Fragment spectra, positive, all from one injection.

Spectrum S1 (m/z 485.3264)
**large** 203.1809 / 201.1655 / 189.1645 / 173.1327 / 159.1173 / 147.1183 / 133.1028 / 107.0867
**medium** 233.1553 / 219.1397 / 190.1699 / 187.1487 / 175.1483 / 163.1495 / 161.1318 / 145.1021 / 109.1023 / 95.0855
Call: Composition C30H45O5+; not identified further. Class: Prenol lipids. Estimated probability 1.00. Elutes at 4.7 min.
Peak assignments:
- 95.0855 C7H11+
- 107.0867 C8H11+
- 109.1023 C8H13+
- 133.1028 C10H13+
- 145.1021 C11H13+
- 147.1183 C11H15+
- 159.1173 C12H15+
- 163.1495 C12H19+
- 173.1327 C13H17+
- 175.1483 C13H19+
- 187.1487 C14H19+
- 189.1645 C14H21+
- 201.1655 C15H21+
- 203.1809 C15H23+
- 219.1397 C14H19O2+
- 233.1553 C15H21O2+

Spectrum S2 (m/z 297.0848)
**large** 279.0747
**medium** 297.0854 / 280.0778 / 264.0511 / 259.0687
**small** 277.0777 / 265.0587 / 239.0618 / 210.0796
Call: [M+H]+ of Flunixin (C14H11F3N2O2); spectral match. FC(F)(F)c1cccc(Nc2ncccc2C(=O)O)c1C. Belongs to Benzene and substituted derivatives. Elutes at 4.9 min.
Peak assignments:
- 259.0687 C14H9F2N2O+ loss of H3FO
- 264.0511 C13H7F3N2O+•
- 279.0747 C14H10F3N2O+ loss of H2O
- 297.0854 C14H12F3N2O2+ precursor

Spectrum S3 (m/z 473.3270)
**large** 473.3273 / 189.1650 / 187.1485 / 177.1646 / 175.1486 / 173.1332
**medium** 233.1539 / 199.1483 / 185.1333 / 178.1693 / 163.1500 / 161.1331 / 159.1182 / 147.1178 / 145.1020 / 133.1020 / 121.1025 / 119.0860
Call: Composition C29H45O5+; not identified further. Estimated probability 0.95. Elutes at 5.0 min.
Peak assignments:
- 119.0860 C9H11+
- 121.1025 C9H13+
- 133.1020 C10H13+
- 145.1020 C11H13+
- 147.1178 C11H15+
- 159.1182 C12H15+
- 161.1331 C12H17+
- 163.1500 C12H19+
- 173.1332 C13H17+
- 175.1486 C13H19+
- 177.1646 C13H21+
- 185.1333 C14H17+
- 187.1485 C14H19+
- 189.1650 C14H21+
- 473.3273 C29H45O5+ precursor

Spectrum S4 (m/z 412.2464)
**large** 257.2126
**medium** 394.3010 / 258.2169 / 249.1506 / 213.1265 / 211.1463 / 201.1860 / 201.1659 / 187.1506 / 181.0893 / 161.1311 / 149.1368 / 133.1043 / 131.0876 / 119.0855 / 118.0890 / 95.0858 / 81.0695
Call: Not annotated. Elutes at 5.3 min.

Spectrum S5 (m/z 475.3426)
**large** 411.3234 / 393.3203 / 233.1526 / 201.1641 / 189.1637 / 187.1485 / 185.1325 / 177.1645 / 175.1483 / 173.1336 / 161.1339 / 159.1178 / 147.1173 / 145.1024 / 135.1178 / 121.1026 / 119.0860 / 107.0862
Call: Level 3: related to the [M+H]+ ion of ilexgeninA, CC1CCC2(C(=O)O)CCC3(C)C(=CCC4C5(C)CCC(O)C(C)(C(=O)O)C5CCC43C)C2C1(C)O, with -CO (-27.9949 Da). That gives C29H46O5 ([M+H]+). The formula is firmer than the structure. Elutes at 5.3 min.
Peak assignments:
- 107.0862 C8H11+
- 119.0860 C9H11+
- 121.1026 C9H13+
- 135.1178 C10H15+
- 145.1024 C11H13+
- 147.1173 C11H15+
- 159.1178 C12H15+
- 161.1339 C12H17+
- 173.1336 C13H17+
- 175.1483 C13H19+
- 177.1645 C13H21+
- 187.1485 C14H19+
- 201.1641 C15H21+

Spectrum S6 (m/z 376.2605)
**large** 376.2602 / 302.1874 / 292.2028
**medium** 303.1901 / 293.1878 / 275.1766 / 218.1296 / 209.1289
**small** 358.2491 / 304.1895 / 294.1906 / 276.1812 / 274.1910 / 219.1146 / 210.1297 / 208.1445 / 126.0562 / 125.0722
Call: Composition C21H34N3O3+; not identified further. Class: Benzene and substituted derivatives. Estimated probability 0.94. Elutes at 5.5 min.
Peak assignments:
- 125.0722 C6H9N2O+
- 126.0562 C6H8NO2+
- 209.1289 C11H17N2O2+ loss of C10H17NO
- 218.1296 C12H16N3O+ loss of C9H18O2
- 219.1146 C12H15N2O2+ loss of C9H19NO
- 275.1766 C16H23N2O2+ loss of C5H11NO
- 292.2028 C16H26N3O2+ loss of C5H8O
- 293.1878 C16H25N2O3+ loss of C5H9N
- 302.1874 C17H24N3O2+ loss of C4H10O
- 376.2602 C21H34N3O3+ precursor

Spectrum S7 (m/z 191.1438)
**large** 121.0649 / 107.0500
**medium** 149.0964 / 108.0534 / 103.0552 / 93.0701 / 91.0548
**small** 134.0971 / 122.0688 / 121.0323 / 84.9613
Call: Composition C13H19O+; not identified further. Estimated probability 1.00. Elutes at 5.5 min.
Peak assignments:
- 91.0548 C7H7+ loss of C6H12O
- 93.0701 C7H9+ loss of C6H10O
- 103.0552 C8H7+ loss of C5H12O
- 107.0500 C7H7O+ loss of C6H12
- 121.0649 C8H9O+ loss of C5H10
- 149.0964 C10H13O+ loss of C3H6

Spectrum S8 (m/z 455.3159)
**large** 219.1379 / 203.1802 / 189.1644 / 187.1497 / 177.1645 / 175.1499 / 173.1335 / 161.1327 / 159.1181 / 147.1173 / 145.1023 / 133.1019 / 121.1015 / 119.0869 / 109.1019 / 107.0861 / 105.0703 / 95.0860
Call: Composition C29H43O4+; not identified further. Estimated probability 1.00. Elutes at 5.6 min.
Peak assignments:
- 95.0860 C7H11+
- 105.0703 C8H9+
- 107.0861 C8H11+
- 109.1019 C8H13+
- 119.0869 C9H11+
- 121.1015 C9H13+
- 133.1019 C10H13+
- 145.1023 C11H13+
- 147.1173 C11H15+
- 159.1181 C12H15+
- 161.1327 C12H17+
- 173.1335 C13H17+
- 175.1499 C13H19+
- 177.1645 C13H21+
- 187.1497 C14H19+
- 189.1644 C14H21+
- 203.1802 C15H23+

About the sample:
Sample origin: Diceros bicornis
Instrument: maXis
Preparation in this study: Serum extracted with methanol; C18 reversed-phase UHPLC on Bruker maXis Q-TOF, positive mode LC-MS/MS.
This injection: extract: methanol; material: serum
Project: SD Zoo - Rhino serum - 2020
